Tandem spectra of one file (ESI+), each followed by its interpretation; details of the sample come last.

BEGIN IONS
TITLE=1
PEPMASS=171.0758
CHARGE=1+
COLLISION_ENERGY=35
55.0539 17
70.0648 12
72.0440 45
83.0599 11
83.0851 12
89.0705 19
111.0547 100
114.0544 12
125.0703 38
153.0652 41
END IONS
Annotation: Ion formula C7H11N2O3+; adduct and structure open. May be an in-source fragment. RT 191 s.
Assigned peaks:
  153.0652: C7H9N2O2+ loss of H2O
  125.0703: C6H9N2O+ loss of CH2O2
  114.0544: C5H8NO2+ loss of C2H3NO
  111.0547: C5H7N2O+ loss of C2H4O2
  89.0705: C3H9N2O+ loss of C4H2O2
  83.0851: C6H11+ loss of CN2O3
  83.0599: C4H7N2+ loss of C3H4O3
  72.0440: C3H6NO+ loss of C4H5NO2
  70.0648: C4H8N+
  55.0539: C4H7+

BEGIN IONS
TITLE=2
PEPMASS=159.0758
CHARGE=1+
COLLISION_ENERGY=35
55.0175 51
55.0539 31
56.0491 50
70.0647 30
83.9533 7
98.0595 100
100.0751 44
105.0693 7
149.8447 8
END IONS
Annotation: Ion formula C6H11N2O3+; adduct and structure open. RT 194 s.
Ranked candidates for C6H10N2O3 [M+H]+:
  (5-oxopyrrolidin-2-yl)methylcarbamic acid, O=C(O)NCC1CCC(=O)N1 (8%)
  3-(2-oxo-1,3-oxazolidin-5-yl)propanamide, NC(=O)CCC1CNC(=O)O1 (5%)
  (6-oxopiperidin-3-yl)carbamic acid, O=C(O)NC1CCC(=O)NC1 (3%)
  other (84%)
Assigned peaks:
  100.0751: C5H10NO+ loss of CHNO2
  98.0595: C5H8NO+ loss of CH3NO2
  70.0647: C4H8N+ loss of C2H3NO3
  56.0491: C3H6N+
  55.0539: C4H7+
  55.0175: C3H3O+

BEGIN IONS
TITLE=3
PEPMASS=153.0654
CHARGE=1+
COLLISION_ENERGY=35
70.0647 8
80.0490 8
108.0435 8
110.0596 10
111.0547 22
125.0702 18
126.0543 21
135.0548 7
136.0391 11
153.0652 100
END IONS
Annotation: Ion formula C7H9N2O2+; adduct and structure open. Class: Pyridines and derivatives. RT 191 s.
Assigned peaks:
  153.0652: precursor
  136.0391: C7H6NO2+ loss of NH3
  135.0548: C7H7N2O+ loss of H2O
  126.0543: C6H8NO2+ loss of HCN
  125.0702: C6H9N2O+ loss of CO
  111.0547: C5H7N2O+ loss of C2H2O
  110.0596: C6H8NO+ loss of HNCO
  108.0435: C6H6NO+ loss of CH3NO
  80.0490: C5H6N+ loss of C2H3NO2
  70.0647: C4H8N+ loss of C3HNO2

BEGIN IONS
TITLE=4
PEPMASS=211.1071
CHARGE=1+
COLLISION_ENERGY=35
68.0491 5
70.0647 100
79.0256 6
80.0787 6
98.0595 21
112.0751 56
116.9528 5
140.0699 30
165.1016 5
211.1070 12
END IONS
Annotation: Ion formula C10H15N2O3+; adduct and structure open. Class: Carboxylic acids and derivatives. RT 193 s.
Ranked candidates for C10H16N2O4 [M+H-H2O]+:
  CC(=O)N1CCCC1C(=O)NC(C)C(=O)O (in silico) (15%)
  other (85%)
Assigned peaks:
  211.1070: precursor
  165.1016: C9H13N2O+ loss of CH2O2
  140.0699: C7H10NO2+ loss of C3H5NO
  112.0751: C6H10NO+ loss of C4H5NO2
  98.0595: C5H8NO+
  70.0647: C4H8N+
  68.0491: C4H6N+

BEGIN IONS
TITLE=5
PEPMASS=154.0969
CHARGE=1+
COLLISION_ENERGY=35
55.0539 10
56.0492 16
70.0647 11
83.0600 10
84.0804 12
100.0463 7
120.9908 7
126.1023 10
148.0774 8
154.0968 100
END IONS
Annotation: Ion formula C7H12N3O+; adduct and structure open. RT 188 s.
Assigned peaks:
  154.0968: precursor
  126.1023: C6H12N3+ loss of CO
  84.0804: C5H10N+ loss of C2H2N2O
  83.0600: C4H7N2+ loss of C3H5NO
  70.0647: C4H8N+ loss of C3H4N2O
  56.0492: C3H6N+ loss of C4H6N2O
  55.0539: C4H7+ loss of C3H5N3O

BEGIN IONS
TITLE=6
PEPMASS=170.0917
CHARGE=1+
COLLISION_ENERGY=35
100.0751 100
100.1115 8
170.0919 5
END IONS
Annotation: Likely formula C7H11N3O2 ([M+H]+, ion C7H12N3O2+). RT 185 s.
Ranked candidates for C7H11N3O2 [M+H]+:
  COC1CC2C(=O)N=C(N)N2C1 (46%)
  other (54%)
Assigned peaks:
  170.0919: precursor
  100.0751: C5H10NO+ loss of C2H2N2O

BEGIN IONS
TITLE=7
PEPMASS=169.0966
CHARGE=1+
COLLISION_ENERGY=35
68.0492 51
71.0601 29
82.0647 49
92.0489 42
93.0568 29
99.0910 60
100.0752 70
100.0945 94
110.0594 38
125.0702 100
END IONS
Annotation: Ion formula C8H13N2O2+; adduct and structure open. RT 192 s.
Assigned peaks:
  125.0702: C6H9N2O+ loss of C2H4O
  110.0594: C6H8NO+ loss of C2H5NO
  100.0752: C5H10NO+ loss of C3H3NO
  99.0910: C5H11N2+ loss of C3H2O2
  93.0568: C6H7N+•
  92.0489: C6H6N+ loss of C2H7NO2
  82.0647: C5H8N+ loss of C3H5NO2
  71.0601: C3H7N2+ loss of C5H6O2
  68.0492: C4H6N+

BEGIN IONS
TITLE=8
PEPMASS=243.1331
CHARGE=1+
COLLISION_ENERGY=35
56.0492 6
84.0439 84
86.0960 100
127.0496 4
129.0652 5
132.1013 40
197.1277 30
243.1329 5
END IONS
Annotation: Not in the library, but it fragments like Pyroglutamylvaline (CC(C)C(NC(=O)C1CCC(=O)N1)C(=O)O) offset by +14.0157 = +CH2. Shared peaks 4, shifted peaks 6. Formula C11H18N2O4, [M+H]+. Probably one more CH2 (methylated form or homolog); the site is not known. Treat the relationship as a lead only. RT 189 s.
Assigned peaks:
  243.1329: precursor
  197.1277: C10H17N2O2+ loss of CH2O2
  132.1013: C6H14NO2+
  129.0652: C5H9N2O2+
  86.0960: C5H12N+
  84.0439: C4H6NO+
  56.0492: C3H6N+

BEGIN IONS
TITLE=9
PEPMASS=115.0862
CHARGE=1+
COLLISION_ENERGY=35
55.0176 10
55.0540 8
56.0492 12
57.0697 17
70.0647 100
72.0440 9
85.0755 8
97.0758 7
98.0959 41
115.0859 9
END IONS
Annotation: Likely formula C5H10N2O ([M+H]+, ion C5H11N2O+). Class: Carboxylic acids and derivatives. RT 192 s.
Ranked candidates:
  3-aminopiperidin-2-one, NC1CCCNC1=O as [M+H]+ (8%)
  Ornithine, NCCCC(N)C(=O)O as [M+H-H2O]+ (4%)
  other (88%)
Assigned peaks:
  115.0859: precursor
  97.0758: C5H9N2+ loss of H2O
  85.0755: C4H9N2+ loss of CH2O
  72.0440: C3H6NO+ loss of C2H5N
  70.0647: C4H8N+ loss of CH3NO
  57.0697: C4H9+ loss of CH2N2O
  56.0492: C3H6N+ loss of C2H5NO
  55.0540: C4H7+ loss of CH4N2O
  55.0176: C3H3O+ loss of C2H8N2

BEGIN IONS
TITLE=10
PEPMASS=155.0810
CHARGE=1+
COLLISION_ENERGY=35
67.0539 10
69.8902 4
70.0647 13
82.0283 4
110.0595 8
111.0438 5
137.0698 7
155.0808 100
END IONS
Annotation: Ion formula C7H11N2O2+; adduct and structure open. May be an in-source fragment. RT 186 s.
Assigned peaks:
  155.0808: precursor
  137.0698: C7H9N2O+ loss of H2O
  111.0438: C6H7O2+ loss of CH4N2
  110.0595: C6H8NO+ loss of CH3NO
  82.0283: C4H4NO+ loss of C3H7NO
  70.0647: C4H8N+ loss of C3H3NO2
  67.0539: C5H7+ loss of C2H4N2O2

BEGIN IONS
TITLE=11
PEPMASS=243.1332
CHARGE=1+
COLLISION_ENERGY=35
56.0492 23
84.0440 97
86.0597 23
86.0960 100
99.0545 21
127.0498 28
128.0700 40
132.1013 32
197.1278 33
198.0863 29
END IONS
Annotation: Ion formula C11H19N2O4+; adduct and structure open. Class: Carboxylic acids and derivatives. RT 193 s.
Assigned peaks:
  197.1278: C10H17N2O2+ loss of CH2O2
  132.1013: C6H14NO2+
  128.0700: C6H10NO2+
  127.0498: C5H7N2O2+
  99.0545: C4H7N2O+
  86.0960: C5H12N+
  86.0597: C4H8NO+
  84.0440: C4H6NO+
  56.0492: C3H6N+

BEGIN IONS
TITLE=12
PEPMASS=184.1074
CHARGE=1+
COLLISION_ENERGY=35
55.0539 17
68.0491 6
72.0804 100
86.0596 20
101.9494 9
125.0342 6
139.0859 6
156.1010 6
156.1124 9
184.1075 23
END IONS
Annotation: Ion formula C8H14N3O2+; adduct and structure open. RT 190 s.
Assigned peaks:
  184.1075: precursor
  156.1124: C7H14N3O+ loss of CO
  139.0859: C7H11N2O+ loss of CH3NO
  125.0342: C5H5N2O2+ loss of C3H9N
  86.0596: C4H8NO+ loss of C4H6N2O
  72.0804: C4H10N+
  68.0491: C4H6N+
  55.0539: C4H7+

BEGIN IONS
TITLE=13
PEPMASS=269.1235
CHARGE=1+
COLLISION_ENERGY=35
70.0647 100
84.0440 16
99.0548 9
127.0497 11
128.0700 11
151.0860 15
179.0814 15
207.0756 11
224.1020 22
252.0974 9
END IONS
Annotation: Ion formula C11H17N4O4+; adduct and structure open. RT 192 s.
Assigned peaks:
  252.0974: C11H14N3O4+ loss of NH3
  224.1020: C10H14N3O3+ loss of CH3NO
  207.0756: C10H11N2O3+ loss of CH6N2O
  179.0814: C9H11N2O2+ loss of C2H6N2O2
  151.0860: C8H11N2O+
  128.0700: C6H10NO2+
  127.0497: C5H7N2O2+
  99.0548: C4H7N2O+
  84.0440: C4H6NO+
  70.0647: C4H8N+

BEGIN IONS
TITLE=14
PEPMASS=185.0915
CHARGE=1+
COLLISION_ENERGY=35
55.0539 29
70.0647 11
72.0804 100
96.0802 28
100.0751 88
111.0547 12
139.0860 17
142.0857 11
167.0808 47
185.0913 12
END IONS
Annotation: Ion formula C8H13N2O3+; adduct and structure open. RT 189 s.
Assigned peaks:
  185.0913: precursor
  167.0808: C8H11N2O2+ loss of H2O
  142.0857: C7H12NO2+ loss of HNCO
  139.0860: C7H11N2O+ loss of CH2O2
  111.0547: C5H7N2O+ loss of C3H6O2
  100.0751: C5H10NO+ loss of C3H3NO2
  96.0802: C6H10N+ loss of C2H3NO3
  72.0804: C4H10N+
  70.0647: C4H8N+
  55.0539: C4H7+

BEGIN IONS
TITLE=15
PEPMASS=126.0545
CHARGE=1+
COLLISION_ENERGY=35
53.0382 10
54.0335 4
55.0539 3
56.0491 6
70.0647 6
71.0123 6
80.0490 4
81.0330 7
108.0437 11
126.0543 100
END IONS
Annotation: Ion formula C6H8NO2+; adduct and structure open. May be an in-source fragment. RT 189 s.
Assigned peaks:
  126.0543: precursor
  108.0437: C6H6NO+ loss of H2O
  81.0330: C5H5O+ loss of CH3NO
  80.0490: C5H6N+ loss of CH2O2
  71.0123: C3H3O2+ loss of C3H5N
  70.0647: C4H8N+ loss of C2O2
  56.0491: C3H6N+ loss of C3H2O2
  55.0539: C4H7+ loss of C2HNO2
  54.0335: C3H4N+ loss of C3H4O2
  53.0382: C4H5+ loss of C2H3NO2

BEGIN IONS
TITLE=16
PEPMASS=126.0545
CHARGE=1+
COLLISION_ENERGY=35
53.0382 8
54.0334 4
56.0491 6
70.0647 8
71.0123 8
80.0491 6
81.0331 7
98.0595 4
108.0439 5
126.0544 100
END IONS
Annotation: Ion formula C6H8NO2+; adduct and structure open. RT 193 s.
Assigned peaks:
  126.0544: precursor
  108.0439: C6H6NO+ loss of H2O
  98.0595: C5H8NO+ loss of CO
  81.0331: C5H5O+ loss of CH3NO
  80.0491: C5H6N+ loss of CH2O2
  71.0123: C3H3O2+ loss of C3H5N
  70.0647: C4H8N+ loss of C2O2
  56.0491: C3H6N+ loss of C3H2O2
  54.0334: C3H4N+ loss of C3H4O2
  53.0382: C4H5+ loss of C2H3NO2

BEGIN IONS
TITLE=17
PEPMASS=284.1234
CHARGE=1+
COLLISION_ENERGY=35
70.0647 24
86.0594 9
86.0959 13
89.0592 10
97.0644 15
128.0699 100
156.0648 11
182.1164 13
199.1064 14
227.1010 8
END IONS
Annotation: Likely formula C12H17N3O5 ([M+H]+, ion C12H18N3O5+). RT 184 s.
Assigned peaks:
  227.1010: C10H15N2O4+ loss of C2H3NO
  199.1064: C9H15N2O3+ loss of C3H3NO2
  182.1164: C10H16NO2+
  156.0648: C7H10NO3+
  128.0699: C6H10NO2+
  97.0644: C6H9O+
  89.0592: C4H9O2+
  86.0959: C5H12N+
  86.0594: C4H8NO+
  70.0647: C4H8N+

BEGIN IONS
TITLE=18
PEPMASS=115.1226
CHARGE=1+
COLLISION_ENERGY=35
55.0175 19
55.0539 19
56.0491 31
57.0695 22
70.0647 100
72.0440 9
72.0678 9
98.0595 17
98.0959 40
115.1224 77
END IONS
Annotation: Likely formula C6H14N2 ([M+H]+, ion C6H15N2+). Class: Organonitrogen compounds. RT 191 s.
Ranked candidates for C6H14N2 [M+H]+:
  hexan-2-ylidenehydrazine, CCCCC(C)=NN (11%)
  other (89%)
Assigned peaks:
  115.1224: precursor
  98.0959: C6H12N+ loss of NH3
  70.0647: C4H8N+ loss of C2H7N
  57.0695: C4H9+ loss of C2H6N2
  56.0491: C3H6N+ loss of C3H9N
  55.0539: C4H7+ loss of C2H8N2

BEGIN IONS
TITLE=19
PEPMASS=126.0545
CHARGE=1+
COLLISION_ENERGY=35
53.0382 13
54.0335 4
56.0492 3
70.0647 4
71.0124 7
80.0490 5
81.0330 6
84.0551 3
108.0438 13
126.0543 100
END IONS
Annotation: Ion formula C6H8NO2+; adduct and structure open. May be an in-source fragment. RT 186 s.
Assigned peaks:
  126.0543: precursor
  108.0438: C6H6NO+ loss of H2O
  81.0330: C5H5O+ loss of CH3NO
  80.0490: C5H6N+ loss of CH2O2
  71.0124: C3H3O2+ loss of C3H5N
  70.0647: C4H8N+ loss of C2O2
  56.0492: C3H6N+ loss of C3H2O2
  54.0335: C3H4N+ loss of C3H4O2
  53.0382: C4H5+ loss of C2H3NO2

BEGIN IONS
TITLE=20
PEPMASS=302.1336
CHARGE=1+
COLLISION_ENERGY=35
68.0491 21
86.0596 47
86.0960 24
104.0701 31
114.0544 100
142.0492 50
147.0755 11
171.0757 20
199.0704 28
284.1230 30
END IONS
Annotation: Likely formula C12H19N3O6 ([M+H]+, ion C12H20N3O6+). Class: Carboxylic acids and derivatives. RT 192 s.
Assigned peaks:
  284.1230: C12H18N3O5+ loss of H2O
  199.0704: C8H11N2O4+
  171.0757: C7H11N2O3+
  147.0755: C5H11N2O3+
  142.0492: C6H8NO3+
  114.0544: C5H8NO2+
  104.0701: C4H10NO2+
  86.0960: C5H12N+
  86.0596: C4H8NO+
  68.0491: C4H6N+

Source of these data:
Organism: Homo sapiens
Acquired on: Obitrap ID-X Tribrid
Decomposition stage: Fresh
Material: tibial bone
Time: 2-10 days (fresh, pre-placement)
Clinical group: deceased body donor
Method: HILIC, positive ESI, metabolomics
Study: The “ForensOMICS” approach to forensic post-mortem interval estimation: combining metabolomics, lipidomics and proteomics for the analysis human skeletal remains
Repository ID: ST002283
